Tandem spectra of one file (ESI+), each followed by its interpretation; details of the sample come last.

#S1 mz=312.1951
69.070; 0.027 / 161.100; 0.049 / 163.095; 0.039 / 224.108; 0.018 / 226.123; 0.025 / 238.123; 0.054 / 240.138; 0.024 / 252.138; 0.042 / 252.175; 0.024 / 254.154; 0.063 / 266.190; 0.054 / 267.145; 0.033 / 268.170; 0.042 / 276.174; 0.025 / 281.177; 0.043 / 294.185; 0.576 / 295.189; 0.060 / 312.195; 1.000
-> Best ion formula, uncertain: C20H26NO2+. Confidence 0.79. Retention time: 2.2 min.
Peak formulas, by exact mass: m/z 312.195 C20H26NO2+ precursor; m/z 294.185 C20H24NO+ (loss of H2O); m/z 276.174 C20H22N+ (loss of 2 H2O); m/z 268.170 C18H22NO+ (loss of C2H4O); m/z 266.190 C19H24N+ (loss of CH2O2); m/z 254.154 C17H20NO+ (loss of C3H6O); m/z 252.175 C18H22N+ (loss of C2H4O2); m/z 252.138 C17H18NO+ (loss of C3H8O); m/z 240.138 C16H18NO+ (loss of C4H8O); m/z 238.123 C16H16NO+ (loss of C4H10O); m/z 226.123 C15H16NO+ (loss of C5H10O); m/z 69.070 C5H9+

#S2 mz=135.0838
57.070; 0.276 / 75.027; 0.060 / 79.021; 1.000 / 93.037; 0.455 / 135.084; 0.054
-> Ion C6H15OS+, likely [M+H]+ of C6H14OS; structure open. Confidence 0.91. Retention time: 1.6 min.
Peak formulas, by exact mass: m/z 135.084 C6H15OS+ precursor; m/z 93.037 C3H9OS+ (loss of C3H6); m/z 79.021 C2H7OS+ (loss of C4H8); m/z 75.027 C3H7S+ (loss of C3H8O); m/z 57.070 C4H9+ (loss of C2H6OS)

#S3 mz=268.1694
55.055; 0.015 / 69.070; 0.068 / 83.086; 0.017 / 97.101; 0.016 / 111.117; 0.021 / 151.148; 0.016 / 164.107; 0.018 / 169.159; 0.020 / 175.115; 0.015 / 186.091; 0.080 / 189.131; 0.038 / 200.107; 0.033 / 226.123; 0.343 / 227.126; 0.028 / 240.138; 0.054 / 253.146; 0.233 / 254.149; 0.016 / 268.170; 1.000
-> Composition C18H22NO+; not identified further. Confidence 0.99. Retention time: 2.2 min.
Peak formulas, by exact mass: m/z 268.170 C18H22NO+ precursor; m/z 253.146 C17H19NO+•; m/z 240.138 C16H18NO+ (loss of C2H4); m/z 226.123 C15H16NO+ (loss of C3H6); m/z 200.107 C13H14NO+ (loss of C5H8); m/z 186.091 C12H12NO+ (loss of C6H10); m/z 164.107 C10H14NO+; m/z 111.117 C8H15+; m/z 97.101 C7H13+; m/z 83.086 C6H11+; m/z 69.070 C5H9+; m/z 55.055 C4H7+

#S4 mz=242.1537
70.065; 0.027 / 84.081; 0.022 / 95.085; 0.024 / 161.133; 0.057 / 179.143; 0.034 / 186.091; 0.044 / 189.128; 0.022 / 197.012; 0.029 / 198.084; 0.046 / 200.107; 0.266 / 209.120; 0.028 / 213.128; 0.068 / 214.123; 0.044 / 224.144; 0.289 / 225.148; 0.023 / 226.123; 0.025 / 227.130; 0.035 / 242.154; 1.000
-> Composition C16H20NO+; not identified further. Confidence 0.99. Retention time: 2.3 min.
Peak formulas, by exact mass: m/z 242.154 C16H20NO+ precursor; m/z 227.130 C15H17NO+•; m/z 226.123 C15H16NO+ (loss of CH4); m/z 224.144 C16H18N+ (loss of H2O); m/z 214.123 C14H16NO+ (loss of C2H4); m/z 213.128 C15H17O+ (loss of CH3N); m/z 200.107 C13H14NO+ (loss of C3H6); m/z 189.128 C13H17O+ (loss of C3H3N); m/z 186.091 C12H12NO+ (loss of C4H8); m/z 161.133 C12H17+ (loss of C4H3NO); m/z 95.085 C7H11+; m/z 84.081 C5H10N+; m/z 70.065 C4H8N+

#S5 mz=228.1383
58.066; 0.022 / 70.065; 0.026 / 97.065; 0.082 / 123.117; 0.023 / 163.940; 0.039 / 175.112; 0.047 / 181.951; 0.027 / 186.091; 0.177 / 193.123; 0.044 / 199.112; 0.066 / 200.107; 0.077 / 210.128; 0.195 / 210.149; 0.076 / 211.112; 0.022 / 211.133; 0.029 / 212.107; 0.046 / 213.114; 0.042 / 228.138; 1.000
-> Composition C15H18NO+; not identified further. Confidence 0.99. Retention time: 2.0 min.
Peak formulas, by exact mass: m/z 228.138 C15H18NO+ precursor; m/z 213.114 C14H15NO+•; m/z 212.107 C14H14NO+ (loss of CH4); m/z 211.112 C15H15O+ (loss of NH3); m/z 210.128 C15H16N+ (loss of H2O); m/z 200.107 C13H14NO+ (loss of C2H4); m/z 199.112 C14H15O+ (loss of CH3N); m/z 186.091 C12H12NO+ (loss of C3H6); m/z 175.112 C12H15O+ (loss of C3H3N); m/z 123.117 C9H15+; m/z 97.065 C6H9O+; m/z 70.065 C4H8N+; m/z 58.066 C3H8N+

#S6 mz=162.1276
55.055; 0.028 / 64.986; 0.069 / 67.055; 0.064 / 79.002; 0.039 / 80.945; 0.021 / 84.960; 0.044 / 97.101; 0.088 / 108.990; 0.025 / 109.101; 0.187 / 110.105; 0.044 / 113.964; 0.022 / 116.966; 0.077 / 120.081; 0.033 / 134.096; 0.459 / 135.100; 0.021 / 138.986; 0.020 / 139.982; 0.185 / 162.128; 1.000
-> Ion C11H16N+, likely [M+H]+ of C11H15N; structure open. Confidence 0.93. Retention time: 2.0 min.
Peak formulas, by exact mass: m/z 162.128 C11H16N+ precursor; m/z 134.096 C9H12N+ (loss of C2H4); m/z 120.081 C8H10N+ (loss of C3H6); m/z 109.101 C8H13+ (loss of C3H3N); m/z 97.101 C7H13+ (loss of C4H3N); m/z 67.055 C5H7+ (loss of C6H9N); m/z 55.055 C4H7+

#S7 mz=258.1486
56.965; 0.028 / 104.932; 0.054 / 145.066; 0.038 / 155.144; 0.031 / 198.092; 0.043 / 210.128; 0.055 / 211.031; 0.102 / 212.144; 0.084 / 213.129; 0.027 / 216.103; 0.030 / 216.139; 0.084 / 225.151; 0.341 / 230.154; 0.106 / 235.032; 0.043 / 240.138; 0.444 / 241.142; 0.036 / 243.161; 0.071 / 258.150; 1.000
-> Composition C16H20NO2+; not identified further. Confidence 0.98. Retention time: 1.9 min.
Peak formulas, by exact mass: m/z 258.150 C16H20NO2+ precursor; m/z 240.138 C16H18NO+ (loss of H2O); m/z 230.154 C15H20NO+ (loss of CO); m/z 216.139 C14H18NO+ (loss of C2H2O); m/z 216.103 C13H14NO2+ (loss of C3H6); m/z 213.129 C15H17O+ (loss of CH3NO); m/z 212.144 C15H18N+ (loss of CH2O2); m/z 210.128 C15H16N+ (loss of CH4O2); m/z 198.092 C13H12NO+ (loss of C3H8O); m/z 145.066 C10H9O+

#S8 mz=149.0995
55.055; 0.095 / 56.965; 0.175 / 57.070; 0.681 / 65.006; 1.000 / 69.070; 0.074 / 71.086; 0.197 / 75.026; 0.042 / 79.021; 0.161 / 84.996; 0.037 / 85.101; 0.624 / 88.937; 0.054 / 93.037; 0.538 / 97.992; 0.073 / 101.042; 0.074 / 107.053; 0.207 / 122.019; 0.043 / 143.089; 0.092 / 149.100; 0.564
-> Ion C7H17OS+, likely [M+H]+ of C7H16OS; structure open. Confidence 0.97. Retention time: 2.2 min.
Peak formulas, by exact mass: m/z 149.100 C7H17OS+ precursor; m/z 107.053 C4H11OS+ (loss of C3H6); m/z 101.042 C5H9S+ (loss of C2H8O); m/z 93.037 C3H9OS+ (loss of C4H8); m/z 85.101 C6H13+ (loss of CH4OS); m/z 79.021 C2H7OS+ (loss of C5H10); m/z 75.026 C3H7S+ (loss of C4H10O); m/z 71.086 C5H11+ (loss of C2H6OS); m/z 69.070 C5H9+ (loss of C2H8OS); m/z 65.006 CH5OS+ (loss of C6H12); m/z 57.070 C4H9+ (loss of C3H8OS); m/z 55.055 C4H7+ (loss of C3H10OS)

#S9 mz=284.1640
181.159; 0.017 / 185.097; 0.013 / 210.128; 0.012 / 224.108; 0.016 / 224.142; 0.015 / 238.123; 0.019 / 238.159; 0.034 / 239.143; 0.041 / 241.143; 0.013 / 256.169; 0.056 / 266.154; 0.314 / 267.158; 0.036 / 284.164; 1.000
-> Ion C18H22NO2+, likely [M+H]+ of C18H21NO2; structure open. Confidence 0.83. Retention time: 2.3 min.
Structure candidates for C18H21NO2 [M+H]+, most likely first: CC1=C(CCCC#N)C2=C(C)C3(CC3)C(C)(O)C(=O)C2=C1 0.19; CCCC#CC1=CC2CC3(OC(=O)C=C13)C1CCCCN21 0.06; CC12OC(=O)C=C1C(C#CC1CC1)=CCN1CCCCC12 0.05; something else 0.70
Peak formulas, by exact mass: m/z 284.164 C18H22NO2+ precursor; m/z 266.154 C18H20NO+ (loss of H2O); m/z 256.169 C17H22NO+ (loss of CO); m/z 239.143 C17H19O+ (loss of CH3NO); m/z 238.159 C17H20N+ (loss of CH2O2); m/z 238.123 C16H16NO+ (loss of C2H6O); m/z 224.142 C16H18N+ (loss of C2H4O2); m/z 224.108 C15H14NO+ (loss of C3H8O); m/z 185.097 C13H13O+ (loss of C5H9NO)

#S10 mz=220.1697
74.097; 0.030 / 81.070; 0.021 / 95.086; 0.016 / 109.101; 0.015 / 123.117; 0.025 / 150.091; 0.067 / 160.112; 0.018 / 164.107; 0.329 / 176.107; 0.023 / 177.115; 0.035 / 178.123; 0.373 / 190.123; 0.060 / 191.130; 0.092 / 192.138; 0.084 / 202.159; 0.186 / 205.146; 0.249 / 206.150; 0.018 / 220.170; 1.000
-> Ion C14H22NO+, likely [M+H]+ of C14H21NO; structure open. Confidence 0.85. Retention time: 2.0 min.
Peak formulas, by exact mass: m/z 220.170 C14H22NO+ precursor; m/z 205.146 C13H19NO+•; m/z 202.159 C14H20N+ (loss of H2O); m/z 192.138 C12H18NO+ (loss of C2H4); m/z 191.130 C12H17NO+•; m/z 190.123 C12H16NO+ (loss of C2H6); m/z 178.123 C11H16NO+ (loss of C3H6); m/z 176.107 C11H14NO+ (loss of C3H8); m/z 164.107 C10H14NO+ (loss of C4H8); m/z 160.112 C11H14N+ (loss of C3H8O); m/z 150.091 C9H12NO+ (loss of C5H10); m/z 123.117 C9H15+ (loss of C5H7NO); m/z 109.101 C8H13+; m/z 95.086 C7H11+; m/z 81.070 C6H9+; m/z 74.097 C4H12N+

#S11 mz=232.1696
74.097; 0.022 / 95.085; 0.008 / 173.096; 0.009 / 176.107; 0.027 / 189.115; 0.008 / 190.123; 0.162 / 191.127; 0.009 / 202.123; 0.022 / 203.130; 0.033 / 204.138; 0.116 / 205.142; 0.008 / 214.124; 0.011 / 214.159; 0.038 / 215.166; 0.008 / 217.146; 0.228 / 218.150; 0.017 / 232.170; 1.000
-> Ion C15H22NO+, likely [M+H]+ of C15H21NO; structure open. Confidence 0.85. Retention time: 2.0 min.
Peak formulas, by exact mass: m/z 232.170 C15H22NO+ precursor; m/z 217.146 C14H19NO+•; m/z 214.159 C15H20N+ (loss of H2O); m/z 204.138 C13H18NO+ (loss of C2H4); m/z 203.130 C13H17NO+•; m/z 202.123 C13H16NO+ (loss of C2H6); m/z 190.123 C12H16NO+ (loss of C3H6); m/z 176.107 C11H14NO+ (loss of C4H8); m/z 74.097 C4H12N+

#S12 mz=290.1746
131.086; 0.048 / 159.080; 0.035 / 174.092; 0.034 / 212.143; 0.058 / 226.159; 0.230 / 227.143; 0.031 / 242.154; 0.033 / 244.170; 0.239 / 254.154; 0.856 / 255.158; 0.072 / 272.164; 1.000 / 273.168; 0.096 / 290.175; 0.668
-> Composition C17H24NO3+; not identified further. Confidence 0.95. Retention time: 1.7 min.
Peak formulas, by exact mass: m/z 290.175 C17H24NO3+ precursor; m/z 272.164 C17H22NO2+ (loss of H2O); m/z 254.154 C17H20NO+ (loss of 2 H2O); m/z 244.170 C16H22NO+ (loss of CH2O2); m/z 226.159 C16H20N+ (loss of CH2O2 + H2O); m/z 212.143 C15H18N+ (loss of C2H6O3); m/z 131.086 C10H11+

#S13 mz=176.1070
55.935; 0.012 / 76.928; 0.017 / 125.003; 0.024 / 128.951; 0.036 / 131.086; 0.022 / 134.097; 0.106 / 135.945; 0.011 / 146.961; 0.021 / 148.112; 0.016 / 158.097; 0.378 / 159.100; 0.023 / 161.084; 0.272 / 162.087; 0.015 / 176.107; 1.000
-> Ion C11H14NO+, likely [M+H]+ of C11H13NO; structure open. Confidence 0.97. Retention time: 2.1 min.
Peak formulas, by exact mass: m/z 176.107 C11H14NO+ precursor; m/z 161.084 C10H11NO+•; m/z 158.097 C11H12N+ (loss of H2O); m/z 148.112 C10H14N+ (loss of CO); m/z 134.097 C9H12N+ (loss of C2H2O); m/z 131.086 C10H11+ (loss of CH3NO)

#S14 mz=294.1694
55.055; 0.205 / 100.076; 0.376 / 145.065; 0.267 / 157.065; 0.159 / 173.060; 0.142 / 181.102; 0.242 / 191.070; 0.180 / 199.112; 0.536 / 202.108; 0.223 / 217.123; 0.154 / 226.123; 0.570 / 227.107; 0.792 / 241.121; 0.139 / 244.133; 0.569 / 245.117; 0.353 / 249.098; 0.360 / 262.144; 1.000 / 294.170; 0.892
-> Composition C16H24NO4+; not identified further. Confidence 0.96. Retention time: 1.7 min.
Peak formulas, by exact mass: m/z 294.170 C16H24NO4+ precursor; m/z 262.144 C15H20NO3+ (loss of CH4O); m/z 245.117 C15H17O3+ (loss of CH7NO); m/z 244.133 C15H18NO2+ (loss of CH6O2); m/z 241.121 C16H17O2+ (loss of 2 H2O + NH3); m/z 227.107 C15H15O2+ (loss of CH9NO2); m/z 226.123 C15H16NO+ (loss of CH8O3); m/z 217.123 C14H17O2+ (loss of C2H7NO2); m/z 202.108 C9H16NO4+ (loss of C7H8); m/z 199.112 C14H15O+ (loss of C2H9NO3); m/z 191.070 C11H11O3+; m/z 181.102 C14H13+; m/z 157.065 C11H9O+; m/z 145.065 C10H9O+; m/z 100.076 C5H10NO+; m/z 55.055 C4H7+

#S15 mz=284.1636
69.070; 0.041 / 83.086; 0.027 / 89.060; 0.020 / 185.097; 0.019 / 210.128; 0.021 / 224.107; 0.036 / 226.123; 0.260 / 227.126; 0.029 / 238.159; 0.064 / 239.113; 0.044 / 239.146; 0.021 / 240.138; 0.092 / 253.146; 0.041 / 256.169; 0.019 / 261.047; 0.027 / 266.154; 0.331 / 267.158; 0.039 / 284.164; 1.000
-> Best ion formula, uncertain: C18H22NO2+. Confidence 0.52. Retention time: 1.9 min.
Peak formulas, by exact mass: m/z 284.164 C18H22NO2+ precursor; m/z 266.154 C18H20NO+ (loss of H2O); m/z 256.169 C17H22NO+ (loss of CO); m/z 253.146 C17H19NO+•; m/z 240.138 C16H18NO+ (loss of C2H4O); m/z 238.159 C17H20N+ (loss of CH2O2); m/z 226.123 C15H16NO+ (loss of C3H6O); m/z 224.107 C15H14NO+ (loss of C3H8O); m/z 210.128 C15H16N+ (loss of C3H6O2); m/z 185.097 C13H13O+ (loss of C5H9NO); m/z 83.086 C6H11+; m/z 69.070 C5H9+

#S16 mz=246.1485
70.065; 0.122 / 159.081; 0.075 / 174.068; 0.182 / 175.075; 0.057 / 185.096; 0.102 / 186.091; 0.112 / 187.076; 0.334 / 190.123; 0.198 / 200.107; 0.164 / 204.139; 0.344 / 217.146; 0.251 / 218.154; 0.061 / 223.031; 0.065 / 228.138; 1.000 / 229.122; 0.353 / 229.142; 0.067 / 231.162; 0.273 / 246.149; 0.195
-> Composition C15H20NO2+; not identified further. Confidence 0.99. Retention time: 2.0 min.
Peak formulas, by exact mass: m/z 246.149 C15H20NO2+ precursor; m/z 229.122 C15H17O2+ (loss of NH3); m/z 228.138 C15H18NO+ (loss of H2O); m/z 218.154 C14H20NO+ (loss of CO); m/z 217.146 C14H19NO+•; m/z 204.139 C13H18NO+ (loss of C2H2O); m/z 200.107 C13H14NO+ (loss of C2H6O); m/z 190.123 C12H16NO+ (loss of C3H4O); m/z 187.076 C12H11O2+ (loss of C3H9N); m/z 186.091 C12H12NO+ (loss of C3H8O); m/z 185.096 C13H13O+ (loss of C2H7NO); m/z 175.075 C11H11O2+ (loss of C4H9N); m/z 174.068 C11H10O2+•; m/z 159.081 C11H11O+ (loss of C4H9NO); m/z 70.065 C4H8N+

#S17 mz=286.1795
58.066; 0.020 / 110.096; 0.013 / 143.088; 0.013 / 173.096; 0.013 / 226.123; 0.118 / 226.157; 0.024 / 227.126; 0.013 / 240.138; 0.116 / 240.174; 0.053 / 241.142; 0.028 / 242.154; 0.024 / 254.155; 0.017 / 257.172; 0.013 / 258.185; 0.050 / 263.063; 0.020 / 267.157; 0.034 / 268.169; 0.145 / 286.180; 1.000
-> Best ion formula, uncertain: C18H24NO2+. Confidence 0.90. Retention time: 2.1 min.
Peak formulas, by exact mass: m/z 286.180 C18H24NO2+ precursor; m/z 268.169 C18H22NO+ (loss of H2O); m/z 258.185 C17H24NO+ (loss of CO); m/z 254.155 C17H20NO+ (loss of CH4O); m/z 242.154 C16H20NO+ (loss of C2H4O); m/z 240.174 C17H22N+ (loss of CH2O2); m/z 240.138 C16H18NO+ (loss of C2H6O); m/z 226.123 C15H16NO+ (loss of C3H8O); m/z 173.096 C12H13O+; m/z 110.096 C7H12N+; m/z 58.066 C3H8N+

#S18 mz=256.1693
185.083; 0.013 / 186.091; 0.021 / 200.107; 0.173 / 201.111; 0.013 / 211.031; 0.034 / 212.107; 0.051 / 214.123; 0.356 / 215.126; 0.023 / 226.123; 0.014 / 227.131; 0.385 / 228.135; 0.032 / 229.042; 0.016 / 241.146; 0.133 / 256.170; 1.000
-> Composition C17H22NO+; not identified further. Confidence 1.00. Retention time: 2.0 min.
Peak formulas, by exact mass: m/z 256.170 C17H22NO+ precursor; m/z 241.146 C16H19NO+•; m/z 227.131 C15H17NO+•; m/z 214.123 C14H16NO+ (loss of C3H6); m/z 212.107 C14H14NO+ (loss of C3H8); m/z 200.107 C13H14NO+ (loss of C4H8); m/z 186.091 C12H12NO+ (loss of C5H10)

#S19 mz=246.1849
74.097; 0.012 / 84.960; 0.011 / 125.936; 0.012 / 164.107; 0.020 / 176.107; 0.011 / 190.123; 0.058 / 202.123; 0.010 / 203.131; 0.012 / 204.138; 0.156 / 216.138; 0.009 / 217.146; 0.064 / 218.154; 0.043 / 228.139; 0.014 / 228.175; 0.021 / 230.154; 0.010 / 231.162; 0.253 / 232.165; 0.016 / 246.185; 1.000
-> Composition C16H24NO+; not identified further. Confidence 1.00. Retention time: 2.2 min.
Peak formulas, by exact mass: m/z 246.185 C16H24NO+ precursor; m/z 231.162 C15H21NO+•; m/z 228.175 C16H22N+ (loss of H2O); m/z 218.154 C14H20NO+ (loss of C2H4); m/z 217.146 C14H19NO+•; m/z 204.138 C13H18NO+ (loss of C3H6); m/z 190.123 C12H16NO+ (loss of C4H8); m/z 176.107 C11H14NO+ (loss of C5H10); m/z 164.107 C10H14NO+ (loss of C6H10); m/z 74.097 C4H12N+

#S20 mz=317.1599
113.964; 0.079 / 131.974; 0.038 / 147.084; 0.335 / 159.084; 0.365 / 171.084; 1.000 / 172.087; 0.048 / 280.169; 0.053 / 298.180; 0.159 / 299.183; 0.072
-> No annotation. Retention time: 1.9 min.

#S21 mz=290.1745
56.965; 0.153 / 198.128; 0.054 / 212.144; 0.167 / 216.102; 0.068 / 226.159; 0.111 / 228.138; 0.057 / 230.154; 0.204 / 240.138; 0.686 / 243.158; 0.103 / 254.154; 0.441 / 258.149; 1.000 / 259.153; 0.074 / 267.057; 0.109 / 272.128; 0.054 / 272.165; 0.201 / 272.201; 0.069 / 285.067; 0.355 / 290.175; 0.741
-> Composition C17H24NO3+; not identified further. Confidence 1.00. Retention time: 2.0 min.
Peak formulas, by exact mass: m/z 290.175 C17H24NO3+ precursor; m/z 272.165 C17H22NO2+ (loss of H2O); m/z 258.149 C16H20NO2+ (loss of CH4O); m/z 254.154 C17H20NO+ (loss of 2 H2O); m/z 240.138 C16H18NO+ (loss of CH6O2); m/z 230.154 C15H20NO+ (loss of C2H4O2); m/z 228.138 C15H18NO+ (loss of C2H6O2); m/z 226.159 C16H20N+ (loss of CH2O2 + H2O); m/z 216.102 C13H14NO2+ (loss of C4H10O); m/z 212.144 C15H18N+ (loss of C2H6O3); m/z 198.128 C14H16N+ (loss of C3H8O3)

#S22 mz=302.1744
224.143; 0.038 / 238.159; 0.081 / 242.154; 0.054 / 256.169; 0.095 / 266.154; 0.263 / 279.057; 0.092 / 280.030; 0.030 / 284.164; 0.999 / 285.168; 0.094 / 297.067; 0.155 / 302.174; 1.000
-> Ion C18H24NO3+, likely [M+H]+ of C18H23NO3; structure open. Confidence 0.93. Retention time: 1.8 min.
Peak formulas, by exact mass: m/z 302.174 C18H24NO3+ precursor; m/z 284.164 C18H22NO2+ (loss of H2O); m/z 266.154 C18H20NO+ (loss of 2 H2O); m/z 256.169 C17H22NO+ (loss of CH2O2); m/z 242.154 C16H20NO+ (loss of C2H4O2); m/z 238.159 C17H20N+ (loss of CH2O2 + H2O)

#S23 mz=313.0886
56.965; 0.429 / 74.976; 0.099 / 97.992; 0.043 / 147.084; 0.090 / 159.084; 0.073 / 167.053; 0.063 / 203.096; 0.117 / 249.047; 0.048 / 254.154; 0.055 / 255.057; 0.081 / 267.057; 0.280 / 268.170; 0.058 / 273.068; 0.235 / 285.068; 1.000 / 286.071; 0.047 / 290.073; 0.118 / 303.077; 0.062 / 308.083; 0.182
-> Unassigned. Retention time: 2.0 min.

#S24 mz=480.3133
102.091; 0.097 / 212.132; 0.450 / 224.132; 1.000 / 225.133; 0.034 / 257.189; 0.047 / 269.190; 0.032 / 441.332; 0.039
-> No annotation. Retention time: 1.6 min.

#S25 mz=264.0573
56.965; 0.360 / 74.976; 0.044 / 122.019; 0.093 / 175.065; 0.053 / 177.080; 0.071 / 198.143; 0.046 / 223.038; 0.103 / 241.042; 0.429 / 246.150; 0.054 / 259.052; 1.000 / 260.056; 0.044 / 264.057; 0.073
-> No confident match or formula. Retention time: 1.6 min.

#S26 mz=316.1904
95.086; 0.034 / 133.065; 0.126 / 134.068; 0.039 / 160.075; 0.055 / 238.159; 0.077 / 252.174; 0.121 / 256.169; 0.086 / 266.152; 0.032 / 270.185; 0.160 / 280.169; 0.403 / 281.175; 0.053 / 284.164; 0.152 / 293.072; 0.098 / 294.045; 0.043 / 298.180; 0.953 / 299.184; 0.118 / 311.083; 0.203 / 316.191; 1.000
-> Composition C19H26NO3+; not identified further. Confidence 0.99. Retention time: 2.2 min.
Peak formulas, by exact mass: m/z 316.191 C19H26NO3+ precursor; m/z 298.180 C19H24NO2+ (loss of H2O); m/z 284.164 C18H22NO2+ (loss of CH4O); m/z 280.169 C19H22NO+ (loss of 2 H2O); m/z 270.185 C18H24NO+ (loss of CH2O2); m/z 256.169 C17H22NO+ (loss of C2H4O2); m/z 252.174 C18H22N+ (loss of CH2O2 + H2O); m/z 238.159 C17H20N+ (loss of C2H6O3); m/z 160.075 C10H10NO+; m/z 133.065 C9H9O+

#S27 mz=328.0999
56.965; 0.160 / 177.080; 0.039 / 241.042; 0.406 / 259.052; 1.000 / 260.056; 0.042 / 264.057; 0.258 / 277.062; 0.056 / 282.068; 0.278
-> No confident match or formula. Retention time: 1.6 min.

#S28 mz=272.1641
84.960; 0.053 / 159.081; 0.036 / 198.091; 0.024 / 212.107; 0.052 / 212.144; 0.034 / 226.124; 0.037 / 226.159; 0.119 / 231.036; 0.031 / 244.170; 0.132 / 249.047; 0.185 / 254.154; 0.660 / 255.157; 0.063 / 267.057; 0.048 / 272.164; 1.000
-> Best ion formula, uncertain: C17H22NO2+. Confidence 0.84. Retention time: 2.0 min.
Peak formulas, by exact mass: m/z 272.164 C17H22NO2+ precursor; m/z 254.154 C17H20NO+ (loss of H2O); m/z 244.170 C16H22NO+ (loss of CO); m/z 226.159 C16H20N+ (loss of CH2O2); m/z 226.124 C15H16NO+ (loss of C2H6O); m/z 212.144 C15H18N+ (loss of C2H4O2); m/z 212.107 C14H14NO+ (loss of C3H8O); m/z 159.081 C11H11O+

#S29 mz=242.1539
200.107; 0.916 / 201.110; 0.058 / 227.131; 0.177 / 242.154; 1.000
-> Composition C16H20NO+; not identified further. Confidence 0.99. Retention time: 1.7 min.
Peak formulas, by exact mass: m/z 242.154 C16H20NO+ precursor; m/z 227.131 C15H17NO+•; m/z 200.107 C13H14NO+ (loss of C3H6)

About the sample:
Source given for the study: environmental samples
MS platform: Q Exactive
Preparation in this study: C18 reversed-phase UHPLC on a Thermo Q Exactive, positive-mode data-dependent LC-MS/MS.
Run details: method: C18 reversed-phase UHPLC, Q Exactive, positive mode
Title: EMP 500 Metabolomics
Accession: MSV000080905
